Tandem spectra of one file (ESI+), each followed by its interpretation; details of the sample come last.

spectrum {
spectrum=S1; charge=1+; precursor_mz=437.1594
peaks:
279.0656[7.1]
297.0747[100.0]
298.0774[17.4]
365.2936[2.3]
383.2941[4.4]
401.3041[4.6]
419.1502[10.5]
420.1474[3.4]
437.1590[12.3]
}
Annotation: Level 4: C24H19F3N4O | [M+H]+. It comes off at 857 s.
Peak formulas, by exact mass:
  279.0656 = C15H8FN4O+
  419.1502 = C24H18F3N4+ (H2O lost)
  437.1590 = precursor

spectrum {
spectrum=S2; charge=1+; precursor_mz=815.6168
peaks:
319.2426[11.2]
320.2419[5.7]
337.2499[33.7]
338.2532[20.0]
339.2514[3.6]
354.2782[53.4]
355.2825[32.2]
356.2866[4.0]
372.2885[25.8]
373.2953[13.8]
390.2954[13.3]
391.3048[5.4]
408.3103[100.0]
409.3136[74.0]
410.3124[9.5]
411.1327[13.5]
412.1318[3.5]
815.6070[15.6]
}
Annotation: The ion is C48H83N2O8+. It comes off at 868 s.
Peak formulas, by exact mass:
  319.2426 = C24H31+
  320.2419 = C16H34NO5+
  338.2532 = C16H36NO6+
  354.2782 = C24H36NO+
  355.2825 = C21H39O4+
  372.2885 = C24H38NO2+
  373.2953 = C21H41O5+
  408.3103 = C24H42NO4+
  409.3136 = C21H45O7+
  815.6070 = precursor

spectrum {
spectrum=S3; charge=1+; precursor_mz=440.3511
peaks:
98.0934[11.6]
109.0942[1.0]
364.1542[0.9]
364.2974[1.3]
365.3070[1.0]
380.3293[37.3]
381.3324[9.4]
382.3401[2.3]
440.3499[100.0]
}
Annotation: C29H46NO2+; most likely C29H45NO2 as [M+H]+. No structure assigned. It comes off at 1003 s.
Chance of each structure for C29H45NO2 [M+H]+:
  CC(=O)OC1CCC2(C)C(=CCC3C2CCC2(C)C3CC3C2C(C)C2CCC(C)CN23)C1 0.10
  CC(=O)OC1CC2C3CC=C4CC=CCC4(C)C3CCC2(C)C1C(C)C1CCC(C)CN1 (in silico) 0.03
  other 0.87
Peak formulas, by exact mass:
  380.3293 = C27H42N+ (C2H4O2 lost)
  440.3499 = precursor

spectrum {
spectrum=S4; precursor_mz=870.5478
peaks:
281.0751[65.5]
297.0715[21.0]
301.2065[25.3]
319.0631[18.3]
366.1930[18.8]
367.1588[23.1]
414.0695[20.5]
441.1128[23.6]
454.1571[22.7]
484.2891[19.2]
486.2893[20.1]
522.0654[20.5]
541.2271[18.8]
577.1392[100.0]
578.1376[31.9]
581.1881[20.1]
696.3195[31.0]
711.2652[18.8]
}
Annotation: No confident match or formula. It comes off at 1015 s.

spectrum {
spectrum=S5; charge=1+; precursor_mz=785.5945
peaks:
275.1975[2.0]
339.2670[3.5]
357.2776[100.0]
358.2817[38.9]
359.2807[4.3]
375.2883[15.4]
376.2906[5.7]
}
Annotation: The ion is C48H81O8+. Likely class: Steroids and steroid derivatives. It comes off at 1191 s.
Chance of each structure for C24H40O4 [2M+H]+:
  ChenoDeoxyCholic acid, CC(CCC(=O)O)C1CCC2C3C(O)CC4CC(O)CCC4(C)C3CCC12C 0.30
  Hyodeoxycholic acid, CC(CCC(=O)O)C1CCC2C3CC(O)C4CC(O)CCC4(C)C3CCC12C 0.06
  other 0.64
Peak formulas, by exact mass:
  357.2776 = C24H37O2+
  375.2883 = C24H39O3+

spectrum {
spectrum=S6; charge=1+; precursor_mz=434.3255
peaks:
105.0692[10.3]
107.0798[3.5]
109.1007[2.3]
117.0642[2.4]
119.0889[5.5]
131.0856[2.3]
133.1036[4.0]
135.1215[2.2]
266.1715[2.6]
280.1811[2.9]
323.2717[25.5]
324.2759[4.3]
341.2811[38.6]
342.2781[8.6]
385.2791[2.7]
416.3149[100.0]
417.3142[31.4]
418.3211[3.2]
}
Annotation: [M+H]+ of C26H43NO4: Glycolithocholic acid, CC(CCC(=O)NCC(=O)O)C1CCC2C3CCC4CC(O)CCC4(C)C3CCC12C, or an isomer much like it. Likely class: Steroids and steroid derivatives. It comes off at 1240 s.
Chance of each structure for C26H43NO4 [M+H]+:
  Glycolithocholic acid, CC(CCC(=O)NCC(=O)O)C1CCC2C3CCC4CC(O)CCC4(C)C3CCC12C 0.43
  other 0.57
Peak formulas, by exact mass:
  105.0692 = C8H9+
  323.2717 = C24H35+
  341.2811 = C24H37O+ (C2H7NO3 lost)
  342.2781 = C23H36NO+ (C3H8O3 lost)
  416.3149 = C26H42NO3+ (H2O lost)

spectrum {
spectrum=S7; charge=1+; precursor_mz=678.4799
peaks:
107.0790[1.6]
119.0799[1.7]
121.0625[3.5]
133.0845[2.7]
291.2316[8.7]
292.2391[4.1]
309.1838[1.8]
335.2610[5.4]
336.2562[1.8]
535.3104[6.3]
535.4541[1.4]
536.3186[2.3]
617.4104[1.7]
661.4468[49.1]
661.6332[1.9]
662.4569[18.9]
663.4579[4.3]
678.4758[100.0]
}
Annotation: C35H68NO11+; most likely C35H64O11 as [M+NH4]+. No structure assigned. It comes off at 1516 s.
Chance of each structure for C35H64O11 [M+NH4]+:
  CCCCCCCCCc1ccc(OCCOCCOCCOCCOCCOCCOCCOCCOCCOCCO)cc1 0.49
  CC(C)CCCCCCc1ccc(OCCOCCOCCOCCOCCOCCOCCOCCOCCOCCO)cc1 0.04
  CCCCCCCCCc1ccccc1OCCOCCOCCOCCOCCOCCOCCOCCOCCOCCO 0.04
  CC(C)C(C)CC(C)(C)c1ccc(OCCOCCOCCOCCOCCOCCOCCOCCOCCOCCO)cc1 0.04
  CCCCCCC(C)(C)c1ccc(OCCOCCOCCOCCOCCOCCOCCOCCOCCOCCO)cc1 0.04
  other 0.35
Peak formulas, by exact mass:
  121.0625 = C8H9O+
  133.0845 = C6H13O3+
  291.2316 = C19H31O2+
  535.3104 = C26H47O11+
  661.4468 = C35H65O11+ (NH3 lost)
  678.4758 = precursor

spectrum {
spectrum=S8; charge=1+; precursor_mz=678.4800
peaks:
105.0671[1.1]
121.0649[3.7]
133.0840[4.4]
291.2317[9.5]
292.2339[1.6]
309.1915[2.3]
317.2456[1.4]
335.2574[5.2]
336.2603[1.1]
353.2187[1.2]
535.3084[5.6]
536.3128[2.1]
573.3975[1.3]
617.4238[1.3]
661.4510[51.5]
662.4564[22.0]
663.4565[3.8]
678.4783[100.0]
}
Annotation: C35H68NO11+; most likely C35H64O11 as [M+NH4]+. No structure assigned. It comes off at 1527 s.
Chance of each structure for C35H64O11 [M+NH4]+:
  CCCCCCCCCc1ccc(OCCOCCOCCOCCOCCOCCOCCOCCOCCOCCO)cc1 0.49
  CC(C)CCCCCCc1ccc(OCCOCCOCCOCCOCCOCCOCCOCCOCCOCCO)cc1 0.04
  CCCCCCCCCc1ccccc1OCCOCCOCCOCCOCCOCCOCCOCCOCCOCCO 0.04
  CC(C)C(C)CC(C)(C)c1ccc(OCCOCCOCCOCCOCCOCCOCCOCCOCCOCCO)cc1 0.04
  CCCCCCC(C)(C)c1ccc(OCCOCCOCCOCCOCCOCCOCCOCCOCCOCCO)cc1 0.04
  other 0.35
Peak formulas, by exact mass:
  121.0649 = C8H9O+
  133.0840 = C6H13O3+
  291.2317 = C19H31O2+
  309.1915 = C14H29O7+
  335.2574 = C21H35O3+
  535.3084 = C26H47O11+
  661.4510 = C35H65O11+ (NH3 lost)
  678.4783 = precursor

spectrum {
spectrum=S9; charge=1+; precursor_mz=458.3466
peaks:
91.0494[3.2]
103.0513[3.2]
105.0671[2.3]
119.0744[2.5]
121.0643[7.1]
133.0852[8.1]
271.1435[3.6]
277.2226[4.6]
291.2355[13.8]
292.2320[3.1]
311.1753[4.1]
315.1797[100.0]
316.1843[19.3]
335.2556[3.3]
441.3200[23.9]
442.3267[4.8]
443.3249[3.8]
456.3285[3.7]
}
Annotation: C25H48NO6+; most likely C25H44O6 as [M+NH4]+. No structure assigned. It comes off at 1543 s.
Chance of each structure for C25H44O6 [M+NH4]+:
  CCCCCCC(C)(C)c1ccc(OCCOCCOCCOCCOCCO)cc1 0.26
  CCCCCCCCCc1ccc(OCCOCCOCCOCCOCCO)cc1 0.11
  CCCCCC(C)(CC)c1ccc(OCCOCCOCCOCCOCCO)cc1 0.04
  other 0.59
Peak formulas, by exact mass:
  121.0643 = C8H9O+
  315.1797 = C16H27O6+
  441.3200 = C25H45O6+ (NH3 lost)

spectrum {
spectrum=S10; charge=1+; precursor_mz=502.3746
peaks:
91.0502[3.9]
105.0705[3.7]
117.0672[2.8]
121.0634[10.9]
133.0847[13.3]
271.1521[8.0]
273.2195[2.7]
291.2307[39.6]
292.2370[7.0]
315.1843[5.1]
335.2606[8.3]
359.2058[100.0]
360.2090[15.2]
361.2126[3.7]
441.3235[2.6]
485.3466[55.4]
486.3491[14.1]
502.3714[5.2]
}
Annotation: C27H52NO7+; most likely C27H48O7 as [M+NH4]+. No structure assigned. It comes off at 1554 s.
Chance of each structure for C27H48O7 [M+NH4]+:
  CCCCCCC(C)(C)c1ccc(OCCOCCOCCOCCOCCOCCO)cc1 0.16
  CCCCCCCCCc1ccc(OCCOCCOCCOCCOCCOCCO)cc1 0.04
  other 0.80
Peak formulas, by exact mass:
  121.0634 = C8H9O+
  271.1521 = C14H23O5+
  359.2058 = C18H31O7+
  485.3466 = C27H49O7+ (NH3 lost)
  502.3714 = precursor

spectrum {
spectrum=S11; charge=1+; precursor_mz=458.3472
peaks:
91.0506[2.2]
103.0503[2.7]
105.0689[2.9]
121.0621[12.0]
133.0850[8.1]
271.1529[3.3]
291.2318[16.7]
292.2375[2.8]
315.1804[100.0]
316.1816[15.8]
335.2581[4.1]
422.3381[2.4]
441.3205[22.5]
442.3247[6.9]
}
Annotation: C25H48NO6+; most likely C25H44O6 as [M+NH4]+. No structure assigned. It comes off at 1557 s.
Chance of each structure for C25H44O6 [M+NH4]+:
  CCCCCCC(C)(C)c1ccc(OCCOCCOCCOCCOCCO)cc1 0.26
  CCCCCCCCCc1ccc(OCCOCCOCCOCCOCCO)cc1 0.11
  CCCCCC(C)(CC)c1ccc(OCCOCCOCCOCCOCCO)cc1 0.04
  other 0.59
Peak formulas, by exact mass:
  315.1804 = C16H27O6+
  441.3205 = C25H45O6+ (NH3 lost)

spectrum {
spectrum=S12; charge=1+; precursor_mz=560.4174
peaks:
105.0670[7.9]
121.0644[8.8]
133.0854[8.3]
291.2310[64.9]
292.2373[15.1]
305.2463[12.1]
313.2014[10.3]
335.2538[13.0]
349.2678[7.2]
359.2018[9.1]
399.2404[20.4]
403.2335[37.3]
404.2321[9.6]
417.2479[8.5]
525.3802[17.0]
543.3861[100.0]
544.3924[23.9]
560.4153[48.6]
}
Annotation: C30H58NO8+; most likely C30H54O8 as [M+NH4]+. No structure assigned. It comes off at 1612 s.
Peak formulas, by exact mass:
  121.0644 = C8H9O+
  291.2310 = C19H31O2+
  305.2463 = C20H33O2+
  313.2014 = C17H29O5+
  359.2018 = C18H31O7+
  403.2335 = C20H35O8+
  417.2479 = C21H37O8+
  525.3802 = C30H53O7+ (H2O + NH3 lost)
  543.3861 = C30H55O8+ (NH3 lost)
  560.4153 = precursor

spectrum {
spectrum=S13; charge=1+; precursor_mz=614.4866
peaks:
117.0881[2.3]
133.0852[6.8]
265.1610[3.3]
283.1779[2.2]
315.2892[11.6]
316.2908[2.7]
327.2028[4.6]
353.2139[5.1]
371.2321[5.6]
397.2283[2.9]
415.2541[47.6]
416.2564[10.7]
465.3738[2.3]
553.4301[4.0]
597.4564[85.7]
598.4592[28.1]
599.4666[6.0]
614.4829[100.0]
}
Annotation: C31H68NO10+; most likely C31H64O10 as [M+NH4]+. No structure assigned. Likely class: Organooxygen compounds. It comes off at 1646 s.
Chance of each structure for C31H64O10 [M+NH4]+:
  CCCCCCCCCCCCCOCCOCCOCCOCCOCCOCCOCCOCCOCCO 0.30
  CC(C)CCCCCCCCCCOCCOCCOCCOCCOCCOCCOCCOCCOCCO 0.07
  CCCCCCCCCCC(C)COCCOCCOCCOCCOCCOCCOCCOCCOCCO 0.06
  other 0.57
Peak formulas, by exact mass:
  133.0852 = C6H13O3+
  315.2892 = C19H39O3+
  415.2541 = C18H39O10+
  553.4301 = C29H61O9+ (C2H7NO lost)
  597.4564 = C31H65O10+ (NH3 lost)
  614.4829 = precursor

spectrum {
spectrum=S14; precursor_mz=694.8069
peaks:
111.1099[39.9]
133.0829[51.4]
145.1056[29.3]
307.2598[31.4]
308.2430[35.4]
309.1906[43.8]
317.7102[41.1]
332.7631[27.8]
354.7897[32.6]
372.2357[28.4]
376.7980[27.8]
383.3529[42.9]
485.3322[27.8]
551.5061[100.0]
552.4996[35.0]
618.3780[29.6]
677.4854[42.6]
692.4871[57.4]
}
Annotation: Not annotated. It comes off at 1835 s.

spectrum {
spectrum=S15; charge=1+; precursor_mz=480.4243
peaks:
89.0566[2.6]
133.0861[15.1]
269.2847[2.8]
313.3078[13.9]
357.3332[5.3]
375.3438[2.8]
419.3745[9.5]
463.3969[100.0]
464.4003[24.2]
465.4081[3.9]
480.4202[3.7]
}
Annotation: C26H58NO6+; most likely C26H54O6 as [M+NH4]+. No structure assigned. Likely class: Organooxygen compounds. It comes off at 1988 s.
Chance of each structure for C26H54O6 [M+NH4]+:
  2-[2-[2-[2-(2-hexadecoxyethoxy)ethoxy]ethoxy]ethoxy]ethanol, CCCCCCCCCCCCCCCCOCCOCCOCCOCCOCCO 0.46
  other 0.54
Peak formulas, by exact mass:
  419.3745 = C24H51O5+ (C2H7NO lost)
  463.3969 = C26H55O6+ (NH3 lost)
  480.4202 = precursor

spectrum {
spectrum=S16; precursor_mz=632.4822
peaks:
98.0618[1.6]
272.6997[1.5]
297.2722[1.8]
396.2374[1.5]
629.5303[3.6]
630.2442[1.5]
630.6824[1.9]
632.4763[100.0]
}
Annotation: Unknown. It comes off at 2013 s.

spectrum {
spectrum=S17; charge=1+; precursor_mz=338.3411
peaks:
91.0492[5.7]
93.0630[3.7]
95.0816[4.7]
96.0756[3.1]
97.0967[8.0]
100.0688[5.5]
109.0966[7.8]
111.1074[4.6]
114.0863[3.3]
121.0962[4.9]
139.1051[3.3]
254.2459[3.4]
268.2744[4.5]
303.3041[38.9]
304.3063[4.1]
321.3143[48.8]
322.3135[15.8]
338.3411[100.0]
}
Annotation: The ion is C22H44NO+. It comes off at 2052 s.
Peak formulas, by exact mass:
  254.2459 = C16H32NO+ (C6H12 lost)
  303.3041 = C22H39+ (H2O + NH3 lost)
  321.3143 = C22H41O+ (NH3 lost)
  338.3411 = precursor

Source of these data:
Organism or sample type: Bacteria (unidentified marine isolate)
Instrument: micrOTOF-Q II
Sample metadata: material: bacterial culture extract; medium: A1 liquid medium; extract: ethyl acetate; method: C18 reverse phase, ESI positive, micrOTOF-Q II; insecticidal activity class: B
Data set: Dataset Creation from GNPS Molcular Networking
